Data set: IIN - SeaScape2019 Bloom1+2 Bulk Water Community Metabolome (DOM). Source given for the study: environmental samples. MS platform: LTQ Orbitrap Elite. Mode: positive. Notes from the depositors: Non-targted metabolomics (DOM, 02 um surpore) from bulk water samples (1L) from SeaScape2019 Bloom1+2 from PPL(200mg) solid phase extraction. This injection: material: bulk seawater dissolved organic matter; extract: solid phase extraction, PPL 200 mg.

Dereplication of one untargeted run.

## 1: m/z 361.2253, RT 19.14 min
Ion at 188.106, int. 100 C12H14NO+ (loss of C12H15N); Ion at 361.226, int. 53 C24H29N2O+ precursor; Ion at 160.111, int. 21 C11H14N+
Interpretation: Ion C24H29N2O+, likely [M+H]+ of C24H28N2O; structure open.
Chance of each structure for C24H28N2O [M+H]+: CN1C(=CC2C(=O)C(C)(C)c3ccccc3N2C)C(C)(C)c2ccccc21, p=26%; CN1C2=CC3(OC2C(C)(C)c2ccccc21)N(C)c1ccccc1C3(C)C, p=11%; CN(C)c1ccc(C=C2CCCC(=Cc3ccc(N(C)C)cc3)C2=O)cc1, p=5%; something else, p=58%

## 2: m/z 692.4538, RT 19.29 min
Ion at 117.054, int. 100 C5H9O3+; Ion at 277.215, int. 32 C18H29O2+; Ion at 233.189, int. 21 C16H25O+; Ion at 161.080, int. 14 C7H13O4+; Ion at 165.090, int. 8 C10H13O2+; Ion at 121.064, int. 6 C8H9O+; Ion at 147.080, int. 6 C10H11O+; Ion at 87.044, int. 6 C4H7O2+; Ion at 89.059, int. 6 C4H9O2+; Ion at 133.086, int. 5 C6H13O3+; Ion at 57.070, int. 4 C4H9+; Ion at 59.049, int. 4; Ion at 209.116, int. 2; Ion at 259.205, int. 2; Ion at 191.106, int. 2; Ion at 149.096, int. 2
Interpretation: Ion C35H66NO12+, likely [M+NH4]+ of C35H62O12; structure open.
Chance of each structure for C35H62O12 [M+NH4]+: COC(=O)COCCOCCOCCOCCOCCOCCOCCOCCOCCOc1ccc(C(C)(C)CC(C)(C)C)cc1 (in silico), p=20%; CCCCCCCCc1ccc(OCCOCCOCCOCCOCCOCCOCCOCCOCCOCC(=O)OC)cc1, p=6%; something else, p=74%

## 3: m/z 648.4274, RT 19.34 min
Ion at 117.054, int. 100 C5H9O3+; Ion at 277.215, int. 30 C18H29O2+; Ion at 233.189, int. 22 C16H25O+; Ion at 161.080, int. 13 C7H13O4+; Ion at 165.090, int. 9 C10H13O2+; Ion at 121.064, int. 7 C8H9O+; Ion at 87.044, int. 6 C4H7O2+; Ion at 147.080, int. 5 C10H11O+; Ion at 57.070, int. 5 C4H9+; Ion at 59.049, int. 4 C3H7O+; Ion at 133.085, int. 4; Ion at 89.059, int. 4; Ion at 209.116, int. 2; Ion at 259.205, int. 2; Ion at 131.070, int. 2; Ion at 149.095, int. 2; Ion at 191.106, int. 2
Interpretation: Ion C33H62NO11+, likely [M+NH4]+ of C33H58O11; structure open.
Chance of each structure for C33H58O11 [M+NH4]+: COC(=O)COCCOCCOCCOCCOCCOCCOCCOCCOc1ccc(C(C)(C)CC(C)(C)C)cc1 (in silico), p=19%; CCCCCCCCc1ccc(OCCOCCOCCOCCOCCOCCOCCOCCOCC(=O)OC)cc1, p=4%; something else, p=77%

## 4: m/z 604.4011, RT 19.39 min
Ion at 117.054, int. 100 C5H9O3+; Ion at 277.215, int. 32 C18H29O2+; Ion at 233.189, int. 20 C16H25O+; Ion at 161.080, int. 14 C7H13O4+; Ion at 165.090, int. 11 C10H13O2+; Ion at 121.064, int. 7 C8H9O+; Ion at 415.136, int. 6; Ion at 87.043, int. 6 C4H7O2+; Ion at 147.080, int. 6 C10H11O+; Ion at 59.049, int. 5 C3H7O+; Ion at 209.116, int. 4 C12H17O3+; Ion at 89.059, int. 4; Ion at 133.085, int. 3; Ion at 57.069, int. 3; Ion at 321.239, int. 3; Ion at 259.205, int. 2; Ion at 131.070, int. 2
Interpretation: Ion C31H58NO10+, likely [M+NH4]+ of C31H54O10; structure open. Likely class: Benzene and substituted derivatives.
Chance of each structure for C31H54O10 [M+NH4]+: COC(=O)COCCOCCOCCOCCOCCOCCOCCOc1ccc(C(C)(C)CC(C)(C)C)cc1 (in silico), p=17%; CCCCCCCCc1ccc(OCCOCCOCCOCCOCCOCCOCCOCC(=O)OC)cc1, p=10%; something else, p=73%

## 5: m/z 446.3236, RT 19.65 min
Ion at 411.288, int. 100 C27H39O3+ (loss of H2O + NH3); Ion at 393.278, int. 12 C27H37O2+ (loss of 2 H2O + NH3); Ion at 219.137, int. 11 C14H19O2+; Ion at 383.293, int. 9 C26H39O2+ (loss of CH5NO2); Ion at 97.101, int. 6 C7H13+; Ion at 269.189, int. 6 C19H25O+ (loss of C8H19NO3); Ion at 365.283, int. 6 C26H37O+ (loss of CH7NO3); Ion at 341.210, int. 6; Ion at 201.127, int. 5 C14H17O+; Ion at 175.148, int. 4 C13H19+; Ion at 315.194, int. 4 C20H27O3+ (loss of C7H17NO); Ion at 313.215, int. 4; Ion at 299.200, int. 4; Ion at 179.106, int. 3; Ion at 281.189, int. 3; Ion at 327.231, int. 2; Ion at 329.211, int. 2; Ion at 287.199, int. 2; Ion at 257.153, int. 2; Ion at 83.085, int. 2
Interpretation: Composition C27H44NO4+; not identified further.

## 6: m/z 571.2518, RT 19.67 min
Ion at 571.252, int. 100 C32H35N4O6+ precursor; Ion at 542.213, int. 11 C30H30N4O6+•; Ion at 543.219, int. 5; Ion at 553.241, int. 3 C32H33N4O5+ (loss of H2O); Ion at 495.240, int. 1; Ion at 133.085, int. 1; Ion at 521.214, int. 1; Ion at 497.215, int. 1; Ion at 89.059, int. 1; Ion at 554.245, int. 1
Interpretation: Ion C32H35N4O6+, likely [M+H]+ of C32H34N4O6; structure open.

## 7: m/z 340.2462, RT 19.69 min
Ion at 117.054, int. 100 C5H9O3+; Ion at 211.096, int. 60 C11H15O4+ (loss of C8H19N); Ion at 151.075, int. 39 C9H11O2+ (loss of C10H23NO2); Ion at 57.070, int. 13 C4H9+; Ion at 121.064, int. 4 C8H9O+; Ion at 322.249, int. 3
Interpretation: Composition C19H34NO4+; not identified further.

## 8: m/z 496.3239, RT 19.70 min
Ion at 343.262, int. 100 C23H35O2+ (loss of C4H11NO5); Ion at 153.127, int. 81 C10H17O+; Ion at 161.132, int. 74 C12H17+; Ion at 121.101, int. 52 C9H13+; Ion at 185.132, int. 48 C14H17+; Ion at 149.096, int. 45 C10H13O+; Ion at 135.116, int. 45 C10H15+; Ion at 283.241, int. 44 C21H31+; Ion at 118.049, int. 42 C4H8NO3+; Ion at 361.272, int. 41 C23H37O3+ (loss of C4H9NO4); Ion at 318.278, int. 41 C21H36NO+ (loss of C6H10O6); Ion at 168.065, int. 40 C8H10NO3+; Ion at 147.117, int. 39 C11H15+; Ion at 199.147, int. 39 C15H19+; Ion at 325.251, int. 35; Ion at 386.266, int. 35 C24H36NO3+ (loss of C3H10O4); Ion at 95.085, int. 34 C7H11+; Ion at 175.148, int. 34 C13H19+; Ion at 133.100, int. 33 C10H13+; Ion at 159.116, int. 32 C12H15+; Ion at 125.096, int. 32 C8H13O+; Ion at 107.085, int. 30 C8H11+
Interpretation: Composition C27H46NO7+; not identified further.

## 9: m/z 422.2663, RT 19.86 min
Ion at 422.268, int. 100 C27H36NO3+ precursor; Ion at 292.169, int. 61 C20H22NO+ (loss of C7H14O2); Ion at 366.205, int. 53 C23H28NO3+ (loss of C4H8); Ion at 158.096, int. 44 C11H12N+; Ion at 334.179, int. 25 C22H24NO2+ (loss of C5H12O); Ion at 335.223, int. 24 C23H29NO+•; Ion at 173.119, int. 17 C12H15N+•; Ion at 293.176, int. 12 C20H23NO+•; Ion at 320.200, int. 11 C22H26NO+ (loss of C5H10O2); Ion at 175.111, int. 10 C12H15O+; Ion at 348.231, int. 9 C24H30NO+ (loss of C3H6O2); Ion at 325.166, int. 5; Ion at 318.221, int. 5 C23H28N+ (loss of C4H8O3); Ion at 350.174, int. 5 C22H24NO3+ (loss of C5H12); Ion at 276.136, int. 3 C19H18NO+ (loss of C8H18O2); Ion at 217.122, int. 2; Ion at 306.184, int. 2; Ion at 249.147, int. 2; Ion at 367.215, int. 2; Ion at 209.131, int. 2; Ion at 390.242, int. 1; Ion at 404.261, int. 1
Interpretation: Ion C27H36NO3+, likely [M+H]+ of C27H35NO3; structure open.

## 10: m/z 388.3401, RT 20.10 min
Ion at 135.116, int. 100 C10H15+; Ion at 163.133, int. 34 C8H19O3+; Ion at 95.085, int. 32 C7H11+; Ion at 153.127, int. 32 C10H17O+; Ion at 109.101, int. 26 C8H13+; Ion at 121.101, int. 22 C9H13+; Ion at 89.060, int. 21; Ion at 384.000, int. 20; Ion at 107.085, int. 19 C8H11+; Ion at 191.179, int. 18 C14H23+ (loss of C8H23NO4); Ion at 209.190, int. 16 C14H25O+ (loss of C8H21NO3); Ion at 149.132, int. 13 C11H17+; Ion at 107.070, int. 13 C4H11O3+; Ion at 133.102, int. 13 C10H13+; Ion at 125.096, int. 13 C8H13O+; Ion at 179.106, int. 10 C11H15O2+; Ion at 385.004, int. 10; Ion at 60.047, int. 7; Ion at 180.111, int. 7; Ion at 83.085, int. 7 C6H11+; Ion at 314.831, int. 6; Ion at 227.853, int. 6
Interpretation: Ion C22H46NO4+, likely [M+NH4]+ of C22H42O4; structure open.

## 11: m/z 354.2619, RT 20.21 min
Ion at 117.054, int. 100 C5H9O3+; Ion at 151.075, int. 40 C9H11O2+; Ion at 211.096, int. 33 C11H15O4+ (loss of C9H21N); Ion at 71.085, int. 32 C5H11+; Ion at 85.101, int. 29 C6H13+; Ion at 57.070, int. 7 C4H9+; Ion at 121.064, int. 4; Ion at 127.148, int. 2; Ion at 59.049, int. 2
Interpretation: Composition C20H36NO4+; not identified further.

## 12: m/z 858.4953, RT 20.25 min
Ion at 213.111, int. 100 C11H17O4+; Ion at 195.101, int. 58 C11H15O3+; Ion at 257.153, int. 24 C17H21O2+; Ion at 169.122, int. 20 C10H17O2+; Ion at 165.090, int. 18 C10H13O2+; Ion at 191.107, int. 17 C12H15O2+; Ion at 133.101, int. 17 C10H13+; Ion at 259.169, int. 16 C17H23O2+; Ion at 353.159, int. 16 C18H25O7+; Ion at 167.106, int. 15 C10H15O2+; Ion at 177.091, int. 15 C11H13O2+; Ion at 149.096, int. 15 C10H13O+; Ion at 335.148, int. 14 C18H23O6+; Ion at 139.075, int. 14 C8H11O2+; Ion at 421.274, int. 14 C28H37O3+; Ion at 209.117, int. 13 C12H17O3+; Ion at 169.086, int. 13 C9H13O3+; Ion at 151.075, int. 13 C9H11O2+; Ion at 275.127, int. 11 C16H19O4+; Ion at 183.102, int. 11 C10H15O3+; Ion at 211.147, int. 11 C16H19+; Ion at 239.143, int. 11 C17H19O+
Interpretation: Composition C47H72NO13+; not identified further.

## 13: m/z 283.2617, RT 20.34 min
Ion at 247.241, int. 100 C18H31+ (loss of 2 H2O); Ion at 149.132, int. 66 C11H17+ (loss of C7H18O2); Ion at 135.116, int. 65 C10H15+ (loss of C8H20O2); Ion at 97.101, int. 62 C7H13+ (loss of C11H22O2); Ion at 83.085, int. 57 C6H11+; Ion at 163.148, int. 52; Ion at 95.085, int. 47 C7H11+ (loss of C11H24O2); Ion at 139.111, int. 46 C9H15O+ (loss of C9H20O); Ion at 265.252, int. 44 C18H33O+ (loss of H2O); Ion at 121.101, int. 43 C9H13+ (loss of C9H22O2); Ion at 153.127, int. 43 C10H17O+ (loss of C8H18O); Ion at 71.085, int. 41 C5H11+; Ion at 109.101, int. 41 C8H13+ (loss of C10H22O2); Ion at 125.096, int. 40 C8H13O+ (loss of C10H22O); Ion at 177.163, int. 40; Ion at 85.101, int. 38 C6H13+ (loss of C12H22O2); Ion at 69.069, int. 32 C5H9+; Ion at 81.069, int. 31 C6H9+; Ion at 191.179, int. 31; Ion at 111.116, int. 30 C8H15+ (loss of C10H20O2); Ion at 167.143, int. 27 C11H19O+ (loss of C7H16O); Ion at 97.064, int. 25 C6H9O+ (loss of C12H26O)
Interpretation: Composition C18H35O2+; not identified further.

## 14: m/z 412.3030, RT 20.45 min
Ion at 117.054, int. 100 C5H9O3+; Ion at 255.122, int. 25 C13H19O5+ (loss of C10H23N); Ion at 85.101, int. 20 C6H13+; Ion at 177.090, int. 18 C11H13O2+; Ion at 71.085, int. 15 C5H11+; Ion at 149.096, int. 14 C10H13O+; Ion at 121.064, int. 7 C8H9O+; Ion at 133.064, int. 7 C9H9O+; Ion at 165.091, int. 4 C10H13O2+; Ion at 261.220, int. 4 C18H29O+ (loss of C5H13NO4); Ion at 328.079, int. 4; Ion at 135.080, int. 4; Ion at 59.049, int. 3; Ion at 57.070, int. 3; Ion at 149.059, int. 3
Interpretation: Ion C23H42NO5+, likely [M+NH4]+ of C23H38O5; structure open.

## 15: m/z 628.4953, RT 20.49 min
Ion at 89.059, int. 100 C4H9O2+; Ion at 133.085, int. 77 C6H13O3+; Ion at 85.101, int. 19 C6H13+; Ion at 71.085, int. 17 C5H11+; Ion at 177.112, int. 15 C8H17O4+; Ion at 107.070, int. 12 C4H11O3+; Ion at 117.090, int. 8 C6H13O2+; Ion at 130.085, int. 8; Ion at 57.070, int. 7 C4H9+; Ion at 145.100, int. 6 C11H13+; Ion at 69.070, int. 6 C5H9+; Ion at 87.043, int. 5 C4H7O2+; Ion at 573.309, int. 4; Ion at 199.972, int. 4; Ion at 73.064, int. 4; Ion at 316.886, int. 3; Ion at 459.324, int. 3; Ion at 119.085, int. 3; Ion at 168.076, int. 3; Ion at 309.228, int. 3; Ion at 209.947, int. 3; Ion at 212.033, int. 3
Interpretation: Composition C32H70NO10+; not identified further.

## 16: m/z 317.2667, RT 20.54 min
Ion at 117.054, int. 100 C5H9O3+; Ion at 71.085, int. 49 C5H11+; Ion at 85.101, int. 43 C6H13+; Ion at 103.038, int. 34 C4H7O3+; Ion at 135.065, int. 30 C5H11O4+ (loss of C13H26); Ion at 57.069, int. 27 C4H9+; Ion at 59.049, int. 6 C3H7O+; Ion at 75.044, int. 3; Ion at 287.178, int. 3; Ion at 299.202, int. 3; Ion at 99.116, int. 2; Ion at 175.111, int. 2; Ion at 271.206, int. 2; Ion at 299.140, int. 2; Ion at 302.131, int. 2
Interpretation: Ion C18H37O4+, likely [M+H]+ of C18H36O4; structure open.

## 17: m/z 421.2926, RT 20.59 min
Ion at 109.101, int. 100 C8H13+; Ion at 193.158, int. 33 C13H21O+; Ion at 171.137, int. 32 C10H19O2+; Ion at 151.111, int. 32 C10H15O+; Ion at 169.086, int. 32 C9H13O3+; Ion at 95.049, int. 28 C6H7O+; Ion at 172.141, int. 25; Ion at 137.059, int. 19 C8H9O2+; Ion at 123.116, int. 13 C9H15+; Ion at 135.117, int. 11 C10H15+; Ion at 109.064, int. 10 C7H9O+; Ion at 121.101, int. 10 C9H13+; Ion at 177.163, int. 9 C13H21+; Ion at 159.116, int. 9 C12H15+; Ion at 403.301, int. 9; Ion at 145.101, int. 7 C11H13+; Ion at 81.069, int. 7 C6H9+; Ion at 95.085, int. 7 C7H11+; Ion at 177.127, int. 7 C12H17O+; Ion at 85.064, int. 7 C5H9O+; Ion at 203.106, int. 7 C13H15O2+; Ion at 147.117, int. 7 C11H15+
Interpretation: Composition C25H41O5+; not identified further.

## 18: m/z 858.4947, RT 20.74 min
Ion at 213.111, int. 100 C11H17O4+; Ion at 195.101, int. 69 C11H15O3+; Ion at 257.153, int. 35 C17H21O2+; Ion at 149.095, int. 26 C10H13O+; Ion at 139.075, int. 24 C8H11O2+; Ion at 165.091, int. 23 C10H13O2+; Ion at 169.122, int. 21 C10H17O2+; Ion at 259.168, int. 20 C17H23O2+; Ion at 335.148, int. 20 C18H23O6+; Ion at 169.085, int. 18 C9H13O3+; Ion at 293.138, int. 18 C16H21O5+; Ion at 191.106, int. 18 C12H15O2+; Ion at 133.101, int. 17 C10H13+; Ion at 177.091, int. 16 C11H13O2+; Ion at 167.106, int. 15 C10H15O2+; Ion at 239.143, int. 15 C17H19O+; Ion at 175.112, int. 15 C12H15O+; Ion at 353.158, int. 14 C18H25O7+; Ion at 135.080, int. 14 C9H11O+; Ion at 85.064, int. 14 C5H9O+; Ion at 311.199, int. 14 C21H27O2+; Ion at 151.075, int. 13 C9H11O2+
Interpretation: Composition C47H72NO13+; not identified further.

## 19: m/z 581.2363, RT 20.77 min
Ion at 581.237, int. 100 C33H33N4O6+ precursor; Ion at 505.222, int. 42 C31H29N4O3+ (loss of C2H4O3); Ion at 537.248, int. 24 C32H33N4O4+ (loss of CO2); Ion at 507.201, int. 18 C30H27N4O4+ (loss of C3H6O2); Ion at 563.226, int. 6 C33H31N4O5+ (loss of H2O); Ion at 393.085, int. 3 C24H13N2O4+ (loss of C9H20N2O2); Ion at 337.023, int. 2; Ion at 525.174, int. 2 C29H25N4O6+ (loss of C4H8); Ion at 508.206, int. 2; Ion at 506.227, int. 2; Ion at 509.253, int. 2; Ion at 147.116, int. 1; Ion at 133.101, int. 1; Ion at 189.126, int. 1; Ion at 477.229, int. 1; Ion at 121.101, int. 1; Ion at 95.085, int. 1; Ion at 504.208, int. 1
Interpretation: Ion C33H33N4O6+, likely [M+H]+ of C33H32N4O6; structure open.
Chance of each structure for C33H32N4O6 [M+H]+: CCC1=C(C)c2cc3nc(cc4[nH]c(c5c6[nH]c(cc1n2)c(C)c6C(=O)OC5=O)C(CCC(=O)OC)C4C)C(C)=C3C=O, p=10%; something else, p=90%

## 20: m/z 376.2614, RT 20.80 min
Ion at 376.262, int. 100 C26H34NO+ precursor; Ion at 361.239, int. 53 C25H31NO+•; Ion at 319.192, int. 35 C22H25NO+•; Ion at 320.200, int. 18 C22H26NO+ (loss of C4H8); Ion at 346.215, int. 16 C24H28NO+ (loss of C2H6); Ion at 351.182, int. 14; Ion at 304.168, int. 10 C21H22NO+ (loss of C5H12); Ion at 277.145, int. 8 C19H19NO+•; Ion at 306.184, int. 3 C21H24NO+ (loss of C5H10); Ion at 360.231, int. 2; Ion at 344.234, int. 2; Ion at 309.136, int. 2; Ion at 334.215, int. 2; Ion at 318.188, int. 2; Ion at 302.189, int. 1; Ion at 248.144, int. 1; Ion at 348.268, int. 1
Interpretation: Composition C26H34NO+; not identified further.

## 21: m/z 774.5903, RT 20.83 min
Ion at 89.059, int. 100 C4H9O2+; Ion at 133.086, int. 73 C6H13O3+; Ion at 104.107, int. 62; Ion at 132.102, int. 22; Ion at 177.112, int. 19 C8H17O4+; Ion at 774.583, int. 18 C39H84NO13+ precursor; Ion at 71.085, int. 17 C5H11+; Ion at 85.101, int. 15 C6H13+; Ion at 87.044, int. 13 C4H7O2+; Ion at 117.091, int. 11 C6H13O2+; Ion at 57.070, int. 7 C4H9+; Ion at 184.074, int. 7; Ion at 178.108, int. 7; Ion at 73.065, int. 6 C4H9O+; Ion at 91.075, int. 6 C4H11O2+; Ion at 97.101, int. 6 C7H13+; Ion at 107.070, int. 6 C4H11O3+; Ion at 69.070, int. 4 C5H9+; Ion at 214.131, int. 4; Ion at 375.439, int. 4; Ion at 493.515, int. 4; Ion at 388.862, int. 4
Interpretation: Composition C39H84NO13+; not identified further.

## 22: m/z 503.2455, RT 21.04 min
Ion at 125.096, int. 100 C8H13O+; Ion at 127.038, int. 41 C6H7O3+; Ion at 503.239, int. 36; Ion at 97.101, int. 22 C7H13+; Ion at 309.277, int. 20 C20H37O2+ (loss of C4H2O9); Ion at 85.028, int. 14 C4H5O2+; Ion at 133.100, int. 12 C10H13+; Ion at 107.085, int. 12 C8H11+; Ion at 81.069, int. 10 C6H9+; Ion at 145.101, int. 10 C11H13+; Ion at 109.101, int. 10 C8H13+; Ion at 143.105, int. 10 C8H15O2+; Ion at 121.100, int. 10 C9H13+; Ion at 151.111, int. 9 C10H15O+; Ion at 69.033, int. 9 C4H5O+; Ion at 149.095, int. 9 C10H13O+; Ion at 159.116, int. 9 C12H15+; Ion at 99.080, int. 8 C6H11O+; Ion at 97.028, int. 7 C5H5O2+; Ion at 167.053, int. 7; Ion at 93.070, int. 7 C7H9+; Ion at 215.142, int. 7 C15H19O+
Interpretation: Best ion formula, uncertain: C24H39O11+.

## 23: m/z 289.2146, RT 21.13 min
Ion at 289.216, int. 100 C19H29O2+ precursor; Ion at 191.106, int. 94 C12H15O2+ (loss of C7H14); Ion at 219.137, int. 23 C14H19O2+ (loss of C5H10); Ion at 193.122, int. 20 C12H17O2+ (loss of C7H12); Ion at 151.075, int. 3; Ion at 207.137, int. 3; Ion at 271.206, int. 2; Ion at 165.126, int. 2; Ion at 205.159, int. 2; Ion at 97.064, int. 2; Ion at 125.096, int. 2; Ion at 233.152, int. 2; Ion at 279.022, int. 2; Ion at 97.101, int. 2; Ion at 271.170, int. 2
Interpretation: Composition C19H29O2+; not identified further.

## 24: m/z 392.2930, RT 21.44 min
Ion at 392.294, int. 100 C27H38NO+ precursor; Ion at 336.231, int. 53 C23H30NO+ (loss of C4H8); Ion at 280.169, int. 29 C19H22NO+ (loss of C8H16); Ion at 173.119, int. 2; Ion at 263.143, int. 2
Interpretation: Ion C27H38NO+, likely [M+H]+ of C27H37NO; structure open.

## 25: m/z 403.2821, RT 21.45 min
Ion at 151.111, int. 100 C10H15O+; Ion at 179.106, int. 52 C11H15O2+; Ion at 191.143, int. 28 C13H19O+; Ion at 219.137, int. 20 C14H19O2+ (loss of C11H20O2); Ion at 371.257, int. 20 C24H35O3+ (loss of CH4O); Ion at 211.132, int. 19 C12H19O3+ (loss of C13H20O); Ion at 385.273, int. 16 C25H37O3+ (loss of H2O); Ion at 353.246, int. 6 C24H33O2+ (loss of CH6O2); Ion at 209.117, int. 4 C12H17O3+ (loss of C13H22O); Ion at 165.127, int. 4 C11H17O+; Ion at 137.096, int. 4; Ion at 221.152, int. 3; Ion at 233.153, int. 3; Ion at 207.138, int. 2; Ion at 257.154, int. 2
Interpretation: Composition C25H39O4+; not identified further.
